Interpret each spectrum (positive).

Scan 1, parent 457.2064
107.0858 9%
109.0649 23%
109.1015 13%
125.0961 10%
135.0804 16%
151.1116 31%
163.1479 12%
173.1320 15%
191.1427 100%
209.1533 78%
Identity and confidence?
Main product ions: 209.1533 C13H21O2+, 191.1427 C13H19O+. C22H33O10+; most likely C22H32O10 as [M+H]+. No structure assigned. (p = 0.91). RT 5.1 min.
Possible structures for C22H32O10 [M+H]+ (probability): CC1=CC(=O)CC(C)(C)C1C=CC(C)OC1OC(COC(=O)CC(=O)O)C(O)C(O)C1O (in silico), p=14%; not listed, p=86%

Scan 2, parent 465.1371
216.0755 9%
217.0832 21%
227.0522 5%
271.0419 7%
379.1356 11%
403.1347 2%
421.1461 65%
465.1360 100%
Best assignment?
Assigned ions: 421.1461 C19H26NaO9+, 379.1356 C17H24NaO8+, 271.0419 C9H12NaO8+, 227.0522 C8H12NaO6+, 217.0832 C11H14NaO3+. C20H26NaO11+; most likely C20H26O11 as [M+Na]+. No structure assigned. (p = 0.97). RT 5.4 min.
Possible structures for C20H26O11 [M+Na]+ (probability): CC=Cc1cc(OC)c(OC2OC(COC(=O)CC(=O)O)C(O)C(O)C2O)c(OC)c1 (in silico), p=18%; not listed, p=82%

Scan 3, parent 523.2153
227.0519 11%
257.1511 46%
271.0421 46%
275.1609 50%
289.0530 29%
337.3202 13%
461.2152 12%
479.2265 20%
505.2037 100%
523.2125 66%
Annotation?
C24H36NaO11+; most likely C24H36O11 as [M+Na]+. No structure assigned. Class: Prenol lipids. (p = 0.93). RT 6.1 min.

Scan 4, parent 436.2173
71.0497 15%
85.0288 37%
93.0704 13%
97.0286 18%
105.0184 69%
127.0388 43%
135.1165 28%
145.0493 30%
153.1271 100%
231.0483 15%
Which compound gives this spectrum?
Fragment formulas: 153.1271 C10H17O+, 145.0493 C6H9O4+, 135.1165 C10H15+, 127.0388 C6H7O3+, 105.0184 C3H5O4+, 85.0288 C4H5O2+. C19H34NO10+; most likely C19H30O10 as [M+NH4]+. No structure assigned. (p = 0.99). RT 5.2 min.

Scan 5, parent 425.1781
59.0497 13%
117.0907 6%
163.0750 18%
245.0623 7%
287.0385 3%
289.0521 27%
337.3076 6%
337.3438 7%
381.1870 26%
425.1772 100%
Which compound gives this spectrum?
Fragments: 381.1870 C18H30NaO7+, 289.0521 C9H14NaO9+, 245.0623 C8H14NaO7+, 163.0750 C10H11O2+, 117.0907 C6H13O2+, 59.0497 C3H7O+. C19H30NaO9+; most likely C19H30O9 as [M+Na]+. No structure assigned. (p = 0.92). RT 6.2 min.
Possible structures for C19H30O9 [M+Na]+ (probability): C=CC(C)(CCC=C(C)C)OC1OC(COC(=O)CC(=O)O)C(O)C(O)C1O, p=40%; CC(C)=CCCC(C)=CCOC1OC(COC(=O)CC(=O)O)C(O)C(O)C1O, p=19%; not listed, p=41%

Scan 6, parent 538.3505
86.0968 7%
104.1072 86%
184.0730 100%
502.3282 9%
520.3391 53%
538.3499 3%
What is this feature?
Fragment formulas: 520.3391 C26H51NO7P+, 502.3282 C26H49NO6P+, 184.0730 C5H15NO4P+, 104.1072 C5H14NO+. Lipid LPC 18:1;O (C26H52NO8P, [M+H]+); chains and positions are not fixed. (p = 0.91). RT 7.2 min.

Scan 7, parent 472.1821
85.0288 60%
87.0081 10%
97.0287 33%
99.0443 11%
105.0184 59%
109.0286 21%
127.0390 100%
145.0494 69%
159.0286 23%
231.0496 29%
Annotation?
Fragment formulas: 145.0494 C6H9O4+, 127.0390 C6H7O3+. C21H30NO11+; most likely C21H26O11 as [M+NH4]+. No structure assigned. (p = 0.99). RT 5.7 min.

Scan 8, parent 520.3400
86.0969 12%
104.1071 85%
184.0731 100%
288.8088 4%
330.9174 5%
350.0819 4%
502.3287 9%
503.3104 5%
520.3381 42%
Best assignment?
Assigned ions: 184.0731 C5H15NO4P+, 104.1071 C5H14NO+. LPC 18:2, C26H50NO7P, [M+H]+; lysophosphatidylcholine by its class-specific fragments. The chain is known only by its carbons and double bonds. May be an in-source fragment of scan 6. RT 7.2 min.

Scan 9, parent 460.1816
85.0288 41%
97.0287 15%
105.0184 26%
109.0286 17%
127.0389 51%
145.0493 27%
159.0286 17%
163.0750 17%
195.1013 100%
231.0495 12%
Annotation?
Fragment formulas: 195.1013 C11H15O3+, 145.0493 C6H9O4+, 127.0389 C6H7O3+, 109.0286 C6H5O2+, 105.0184 C3H5O4+, 85.0288 C4H5O2+. C20H30NO11+; most likely C20H26O11 as [M+NH4]+. No structure assigned. (p = 1.00). RT 5.4 min.
Possible structures for C20H26O11 [M+NH4]+ (probability): C=CCc1cc(OC)c(OC2OC(COC(=O)CC(=O)O)C(O)C(O)C2O)c(OC)c1 (in silico), p=11%; not listed, p=89%

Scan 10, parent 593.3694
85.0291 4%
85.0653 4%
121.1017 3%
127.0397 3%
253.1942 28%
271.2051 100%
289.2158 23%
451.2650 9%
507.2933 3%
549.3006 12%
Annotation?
C33H53O9+; most likely C33H52O9 as [M+H]+. No structure assigned. Class: Steroids and steroid derivatives. (p = 0.96). RT 5.8 min.

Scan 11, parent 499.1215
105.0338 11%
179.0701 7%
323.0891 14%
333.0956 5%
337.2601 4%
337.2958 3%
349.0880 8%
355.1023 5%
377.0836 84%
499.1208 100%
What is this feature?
Fragment formulas: 377.0836 C16H18NaO9+, 349.0880 C15H18NaO8+, 323.0891 C17H16NaO5+, 105.0338 C7H5O+. C23H24NaO11+; most likely C23H24O11 as [M+Na]+. No structure assigned. (p = 0.98). RT 6.1 min.
Possible structures for C23H24O11 [M+Na]+ (probability): O=C(OCC(COC1OC(C(=O)O)C(O)C(O)C1O)OC(=O)c1ccccc1)c1ccccc1 (in silico), p=9%; O=C(OCC(COC(=O)c1ccccc1)OC1OC(C(=O)O)C(O)C(O)C1O)c1ccccc1 (in silico), p=7%; not listed, p=84%

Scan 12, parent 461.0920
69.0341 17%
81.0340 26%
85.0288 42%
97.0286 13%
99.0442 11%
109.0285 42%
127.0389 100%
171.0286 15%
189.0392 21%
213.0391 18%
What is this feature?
Fragment formulas: 127.0389 C6H7O3+, 109.0285 C6H5O2+, 85.0288 C4H5O2+. Tentative composition C18H21O14+. (p = 0.75). RT 5.5 min.

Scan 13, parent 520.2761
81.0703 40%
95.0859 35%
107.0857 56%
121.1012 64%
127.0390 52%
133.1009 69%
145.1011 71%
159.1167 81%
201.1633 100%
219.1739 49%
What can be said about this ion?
Peaks explained: 201.1633 C15H21+, 159.1167 C12H15+, 145.1011 C11H13+, 133.1009 C10H13+. C24H42NO11+; most likely C24H38O11 as [M+NH4]+. No structure assigned. (p = 0.97). RT 5.4 min.

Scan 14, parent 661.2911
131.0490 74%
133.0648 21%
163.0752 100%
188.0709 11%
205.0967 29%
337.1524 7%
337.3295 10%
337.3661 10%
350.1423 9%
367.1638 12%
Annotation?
Unassigned. RT 6.0 min.

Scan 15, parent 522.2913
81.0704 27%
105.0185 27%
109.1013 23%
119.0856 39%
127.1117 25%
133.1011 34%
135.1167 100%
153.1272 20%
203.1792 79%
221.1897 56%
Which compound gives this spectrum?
Fragment formulas: 203.1792 C15H23+, 135.1167 C10H15+. C24H44NO11+; most likely C24H40O11 as [M+NH4]+. No structure assigned. (p = 0.95). RT 5.3 min.

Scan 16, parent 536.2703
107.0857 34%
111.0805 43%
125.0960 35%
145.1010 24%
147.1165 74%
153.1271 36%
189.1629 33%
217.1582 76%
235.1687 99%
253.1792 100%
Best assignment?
Assigned ions: 253.1792 C15H25O3+, 235.1687 C15H23O2+. C24H42NO12+; most likely C24H38O12 as [M+NH4]+. No structure assigned. (p = 0.99). RT 5.4 min.

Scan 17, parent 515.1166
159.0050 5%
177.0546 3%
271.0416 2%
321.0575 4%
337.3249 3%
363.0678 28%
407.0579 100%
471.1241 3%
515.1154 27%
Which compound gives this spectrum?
Fragments: 407.0579 C16H16NaO11+, 363.0678 C15H16NaO9+. C23H24NaO12+; most likely C23H24O12 as [M+Na]+. No structure assigned. (p = 0.94). RT 6.3 min.

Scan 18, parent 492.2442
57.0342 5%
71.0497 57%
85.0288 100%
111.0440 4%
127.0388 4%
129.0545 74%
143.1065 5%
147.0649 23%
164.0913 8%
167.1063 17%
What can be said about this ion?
Main product ions: 129.0545 C6H9O3+, 85.0288 C4H5O2+. C22H38NO11+; most likely C22H34O11 as [M+NH4]+. No structure assigned. Class: Organooxygen compounds. (p = 0.99). RT 5.1 min.

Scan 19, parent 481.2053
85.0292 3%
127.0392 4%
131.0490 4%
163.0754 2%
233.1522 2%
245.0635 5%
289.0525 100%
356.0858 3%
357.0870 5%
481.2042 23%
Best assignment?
Main product ions: 289.0525 C9H14NaO9+, 245.0635 C8H14NaO7+, 127.0392 C6H7O3+. C22H34NaO10+; most likely C22H34O10 as [M+Na]+. No structure assigned. (p = 0.94). RT 5.0 min.

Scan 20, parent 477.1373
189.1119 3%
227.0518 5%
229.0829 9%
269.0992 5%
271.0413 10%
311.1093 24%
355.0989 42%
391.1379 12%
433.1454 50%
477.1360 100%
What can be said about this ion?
Peaks explained: 433.1454 C20H26NaO9+, 355.0989 C14H20NaO9+, 311.1093 C13H20NaO7+. C21H26NaO11+; most likely C21H26O11 as [M+Na]+. No structure assigned. (p = 0.98). RT 5.7 min.
Possible structures for C21H26O11 [M+Na]+ (probability): CC(=CCOC(=O)c1ccccc1)COC1OC(COC(=O)CC(=O)O)C(O)C(O)C1O (in silico), p=15%; not listed, p=85%

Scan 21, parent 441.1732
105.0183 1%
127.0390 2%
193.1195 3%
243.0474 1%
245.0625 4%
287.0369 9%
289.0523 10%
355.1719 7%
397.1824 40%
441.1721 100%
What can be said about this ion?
Fragments: 397.1824 C18H30NaO8+, 355.1719 C16H28NaO7+, 289.0523 C9H14NaO9+, 287.0369 C9H12NaO9+. C19H30NaO10+; most likely C19H30O10 as [M+Na]+. No structure assigned. (p = 0.92). RT 5.3 min.
Possible structures for C19H30O10 [M+Na]+ (probability): CC(C)C1=CC(OC2OC(COC(=O)CC(=O)O)C(O)C(O)C2O)C(C)(O)CC1, p=9%; C=CC(C)(O)CCC=C(C)COC1OC(COC(=O)CC(=O)O)C(O)C(O)C1O (in silico), p=4%; not listed, p=87%

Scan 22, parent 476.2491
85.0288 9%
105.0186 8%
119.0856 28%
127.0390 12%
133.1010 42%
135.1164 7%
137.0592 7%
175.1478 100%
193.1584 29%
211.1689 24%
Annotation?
C22H38NO10+; most likely C22H34O10 as [M+NH4]+. No structure assigned. (p = 0.94). RT 5.3 min.
Possible structures for C22H34O10 [M+NH4]+ (probability): CC1=CC(=O)CC(C)(C)C1CCC(C)OC1OC(COC(=O)CC(=O)O)C(O)C(O)C1O, p=38%; CC(=O)CCC1=C(C)CC(OC2OC(COC(=O)CC(=O)O)C(O)C(O)C2O)CC1(C)C (in silico), p=4%; not listed, p=58%

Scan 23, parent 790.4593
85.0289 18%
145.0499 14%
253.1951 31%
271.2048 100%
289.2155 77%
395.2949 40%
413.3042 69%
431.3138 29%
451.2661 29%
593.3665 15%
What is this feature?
Assigned ions: 413.3042 C27H41O3+, 289.2155 C19H29O2+, 271.2048 C19H27O+. C39H68NO15+; most likely C39H64O15 as [M+NH4]+. No structure assigned. Class: Steroids and steroid derivatives. (p = 0.99). RT 5.8 min.

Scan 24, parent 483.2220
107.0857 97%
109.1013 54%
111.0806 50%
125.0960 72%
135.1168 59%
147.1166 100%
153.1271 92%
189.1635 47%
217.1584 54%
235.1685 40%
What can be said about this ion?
Fragment formulas: 153.1271 C10H17O+, 147.1166 C11H15+, 107.0857 C8H11+. Tentative composition C24H35O10+. (p = 0.63). RT 5.4 min.

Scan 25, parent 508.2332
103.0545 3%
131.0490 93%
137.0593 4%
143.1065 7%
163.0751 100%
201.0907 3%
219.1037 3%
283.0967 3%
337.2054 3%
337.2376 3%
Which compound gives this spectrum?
No confident match or formula. RT 5.2 min.

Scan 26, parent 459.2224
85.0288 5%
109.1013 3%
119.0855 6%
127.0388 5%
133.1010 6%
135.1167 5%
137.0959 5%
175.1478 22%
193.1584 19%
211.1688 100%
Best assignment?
Assigned ions: 211.1688 C13H23O2+, 175.1478 C13H19+. Composition C22H35O10+; not identified further. Class: Fatty Acyls. (p = 1.00). RT 5.2 min.

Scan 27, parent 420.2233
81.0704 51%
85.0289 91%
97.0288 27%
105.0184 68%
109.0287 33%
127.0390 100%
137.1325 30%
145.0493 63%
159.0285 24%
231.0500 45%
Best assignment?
C19H34NO9+; most likely C19H30O9 as [M+NH4]+. No structure assigned. (p = 0.93). RT 6.3 min.
Possible structures for C19H30O9 [M+NH4]+ (probability): CC(C)=CCCC(C)=CCOC1OC(COC(=O)CC(=O)O)C(O)C(O)C1O, p=19%; C=CC(C)(CCC=C(C)C)OC1OC(COC(=O)CC(=O)O)C(O)C(O)C1O, p=16%; not listed, p=65%

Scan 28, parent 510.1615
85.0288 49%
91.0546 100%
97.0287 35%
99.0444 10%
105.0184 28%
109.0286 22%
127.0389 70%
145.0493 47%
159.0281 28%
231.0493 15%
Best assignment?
Fragments: 127.0389 C6H7O3+, 91.0546 C7H7+, 85.0288 C4H5O2+. C23H28NO12+; most likely C23H24O12 as [M+NH4]+. No structure assigned. (p = 0.99). RT 6.3 min.

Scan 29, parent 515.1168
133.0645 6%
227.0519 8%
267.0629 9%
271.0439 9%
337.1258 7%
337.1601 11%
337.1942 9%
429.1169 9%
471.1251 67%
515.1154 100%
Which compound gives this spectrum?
Main product ions: 471.1251 C22H24NaO10+, 271.0439 C11H11O8+, 267.0629 C14H12NaO4+. C23H24NaO12+; most likely C23H24O12 as [M+Na]+. No structure assigned. (p = 0.91). RT 5.4 min.
Possible structures for C23H24O12 [M+Na]+ (probability): O=C(O)CC(=O)OCC1OC(Oc2c(O)cc(O)cc2C=Cc2ccc(O)cc2)C(O)C(O)C1O (in silico), p=15%; COc1cc(C=Cc2ccc(OC3OC(COC(=O)CC(=O)O)C(O)C(O)C3O)cc2)oc(=O)c1, p=9%; not listed, p=76%

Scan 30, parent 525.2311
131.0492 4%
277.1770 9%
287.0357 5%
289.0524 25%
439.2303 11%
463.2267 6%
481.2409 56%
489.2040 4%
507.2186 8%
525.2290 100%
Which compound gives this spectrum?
Peaks explained: 507.2186 C24H36NaO10+, 481.2409 C23H38NaO9+, 439.2303 C21H36NaO8+, 289.0524 C9H14NaO9+, 277.1770 C15H26NaO3+, 131.0492 C9H7O+. C24H38NaO11+; most likely C24H38O11 as [M+Na]+. No structure assigned. (p = 0.95). RT 5.4 min.

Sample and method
Organism: Alpinia officinarum
Mass spectrometer: Orbitrap Fusion
Study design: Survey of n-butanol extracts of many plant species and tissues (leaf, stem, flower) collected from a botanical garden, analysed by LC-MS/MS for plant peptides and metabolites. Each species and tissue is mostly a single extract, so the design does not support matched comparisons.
Setting: botanical garden, adult live plants
Material: stem
Dataset: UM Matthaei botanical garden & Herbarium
Tags: Plant peptides
Accession: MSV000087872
